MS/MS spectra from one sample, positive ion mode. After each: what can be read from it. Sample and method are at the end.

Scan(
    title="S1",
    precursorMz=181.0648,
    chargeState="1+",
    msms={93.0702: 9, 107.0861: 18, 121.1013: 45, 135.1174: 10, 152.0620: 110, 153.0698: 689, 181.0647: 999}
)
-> The ion is C13H9O+. tR 442 s.
Assigned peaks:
  m/z 152.0620 C12H8+•
  m/z 153.0698 C12H9+
  m/z 181.0647 C13H9O+ (precursor)

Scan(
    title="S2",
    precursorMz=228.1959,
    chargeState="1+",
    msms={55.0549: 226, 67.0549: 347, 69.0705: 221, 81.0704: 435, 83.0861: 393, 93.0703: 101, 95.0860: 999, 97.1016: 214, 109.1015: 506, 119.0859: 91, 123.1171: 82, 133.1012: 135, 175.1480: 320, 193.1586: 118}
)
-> The ion is C13H26NO2+. Likely class: Fatty Acyls. tR 445 s.
Assigned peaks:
  m/z 55.0549 C4H7+
  m/z 67.0549 C5H7+
  m/z 69.0705 C5H9+
  m/z 81.0704 C6H9+
  m/z 83.0861 C6H11+
  m/z 93.0703 C7H9+
  m/z 95.0860 C7H11+
  m/z 97.1016 C7H13+
  m/z 109.1015 C8H13+
  m/z 119.0859 C9H11+
  m/z 123.1171 C9H15+
  m/z 133.1012 C10H13+
  m/z 175.1480 C13H19+
  m/z 193.1586 C13H21O+

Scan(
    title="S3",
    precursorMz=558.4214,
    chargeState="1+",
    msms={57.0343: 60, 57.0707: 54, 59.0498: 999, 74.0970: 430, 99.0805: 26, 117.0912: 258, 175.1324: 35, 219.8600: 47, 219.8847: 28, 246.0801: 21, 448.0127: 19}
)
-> The ion is C27H60NO10+. Likely class: Organooxygen compounds. tR 453 s.
Assigned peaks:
  m/z 57.0343 C3H5O+
  m/z 57.0707 C4H9+
  m/z 59.0498 C3H7O+
  m/z 117.0912 C6H13O2+

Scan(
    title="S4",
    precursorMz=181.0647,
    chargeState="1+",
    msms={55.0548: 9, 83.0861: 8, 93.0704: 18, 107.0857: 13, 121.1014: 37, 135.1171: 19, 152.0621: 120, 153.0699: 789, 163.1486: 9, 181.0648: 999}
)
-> The ion is C13H9O+. tR 458 s.
Assigned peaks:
  m/z 152.0621 C12H8+•
  m/z 153.0699 C12H9+
  m/z 181.0648 C13H9O+ (precursor)

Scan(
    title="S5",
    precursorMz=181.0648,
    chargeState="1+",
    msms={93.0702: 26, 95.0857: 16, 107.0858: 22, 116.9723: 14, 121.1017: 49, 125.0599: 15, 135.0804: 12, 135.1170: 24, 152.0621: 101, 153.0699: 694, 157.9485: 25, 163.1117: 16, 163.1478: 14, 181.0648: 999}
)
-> The ion is C13H9O+. tR 469 s.
Assigned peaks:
  m/z 152.0621 C12H8+•
  m/z 153.0699 C12H9+
  m/z 181.0648 C13H9O+ (precursor)
Chance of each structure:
  Fluorenone, O=C1c2ccccc2-c2ccccc21 as [M+H]+ (30%)
  2-phenylbenzoic acid, O=C(O)c1ccccc1-c1ccccc1 as [M+H-H2O]+ (3%)
  something else (67%)

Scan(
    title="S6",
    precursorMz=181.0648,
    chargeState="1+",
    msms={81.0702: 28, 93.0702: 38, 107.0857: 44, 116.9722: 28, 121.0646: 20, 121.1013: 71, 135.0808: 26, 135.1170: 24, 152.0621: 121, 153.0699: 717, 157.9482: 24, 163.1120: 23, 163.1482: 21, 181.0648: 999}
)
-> The ion is C13H9O+. tR 476 s.
Assigned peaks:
  m/z 152.0621 C12H8+•
  m/z 153.0699 C12H9+
  m/z 181.0648 C13H9O+ (precursor)
Chance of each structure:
  Fluorenone, O=C1c2ccccc2-c2ccccc21 as [M+H]+ (30%)
  2-phenylbenzoic acid, O=C(O)c1ccccc1-c1ccccc1 as [M+H-H2O]+ (3%)
  something else (67%)

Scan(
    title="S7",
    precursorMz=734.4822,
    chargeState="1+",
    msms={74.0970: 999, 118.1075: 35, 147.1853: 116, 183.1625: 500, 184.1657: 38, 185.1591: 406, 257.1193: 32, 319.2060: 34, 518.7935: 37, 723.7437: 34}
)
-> Not annotated. tR 480 s.

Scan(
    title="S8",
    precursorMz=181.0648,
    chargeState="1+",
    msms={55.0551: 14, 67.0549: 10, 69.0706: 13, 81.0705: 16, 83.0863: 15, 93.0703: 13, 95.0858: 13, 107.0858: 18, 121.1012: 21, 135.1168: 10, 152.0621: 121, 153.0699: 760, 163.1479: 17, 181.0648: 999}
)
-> The ion is C13H9O+. tR 483 s.
Assigned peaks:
  m/z 152.0621 C12H8+•
  m/z 153.0699 C12H9+
  m/z 181.0648 C13H9O+ (precursor)
Chance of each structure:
  Fluorenone, O=C1c2ccccc2-c2ccccc21 as [M+H]+ (30%)
  2-phenylbenzoic acid, O=C(O)c1ccccc1-c1ccccc1 as [M+H-H2O]+ (3%)
  something else (67%)

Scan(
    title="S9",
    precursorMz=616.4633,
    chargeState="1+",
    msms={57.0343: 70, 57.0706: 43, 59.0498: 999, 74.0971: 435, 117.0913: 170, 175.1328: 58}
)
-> The ion is C30H66NO11+. Likely class: Organooxygen compounds. tR 499 s.
Assigned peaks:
  m/z 57.0343 C3H5O+
  m/z 57.0706 C4H9+
  m/z 59.0498 C3H7O+
  m/z 117.0913 C6H13O2+
  m/z 175.1328 C9H19O3+

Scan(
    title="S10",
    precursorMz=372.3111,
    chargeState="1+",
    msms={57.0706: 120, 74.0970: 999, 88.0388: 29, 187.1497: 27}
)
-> The ion is C21H42NO4+. Likely class: Fatty Acyls. tR 502 s.
Assigned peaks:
  m/z 57.0706 C4H9+
  m/z 74.0970 C4H12N+

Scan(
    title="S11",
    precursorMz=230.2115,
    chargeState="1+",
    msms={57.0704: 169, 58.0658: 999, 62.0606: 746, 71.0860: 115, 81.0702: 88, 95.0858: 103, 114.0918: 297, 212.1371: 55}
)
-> C13H28NO2+; most likely C13H27NO2 as [M+H]+. No structure assigned. Likely class: Organonitrogen compounds. tR 505 s.
Assigned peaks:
  m/z 57.0704 C4H9+
  m/z 58.0658 C3H8N+
  m/z 62.0606 C2H8NO+
  m/z 71.0860 C5H11+
  m/z 81.0702 C6H9+
  m/z 95.0858 C7H11+
  m/z 114.0918 C6H12NO+
Chance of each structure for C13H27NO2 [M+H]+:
  N-(2-hydroxyethyl)undecanamide, CCCCCCCCCCC(=O)NCCO (52%)
  2-aminoethyl undecanoate, CCCCCCCCCCC(=O)OCCN (4%)
  something else (44%)

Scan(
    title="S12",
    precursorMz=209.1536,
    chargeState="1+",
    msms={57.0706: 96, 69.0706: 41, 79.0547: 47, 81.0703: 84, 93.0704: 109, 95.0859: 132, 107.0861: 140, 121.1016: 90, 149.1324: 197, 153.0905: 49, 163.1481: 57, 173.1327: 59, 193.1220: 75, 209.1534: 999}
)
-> The ion is C13H21O2+. tR 513 s.
Assigned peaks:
  m/z 57.0706 C4H9+
  m/z 69.0706 C5H9+
  m/z 79.0547 C6H7+
  m/z 81.0703 C6H9+
  m/z 93.0704 C7H9+
  m/z 95.0859 C7H11+
  m/z 107.0861 C8H11+
  m/z 121.1016 C9H13+
  m/z 149.1324 C11H17+
  m/z 153.0905 C9H13O2+
  m/z 163.1481 C12H19+
  m/z 173.1327 C13H17+
  m/z 193.1220 C12H17O2+
  m/z 209.1534 C13H21O2+ (precursor)

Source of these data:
Source given for the study: environmental samples
Instrument: Q Exactive
Run details: setting: CTD cast seawater; method: LC-MS/MS positive mode, Q Exactive; material: seawater dissolved organic matter (PPL extract)
Title: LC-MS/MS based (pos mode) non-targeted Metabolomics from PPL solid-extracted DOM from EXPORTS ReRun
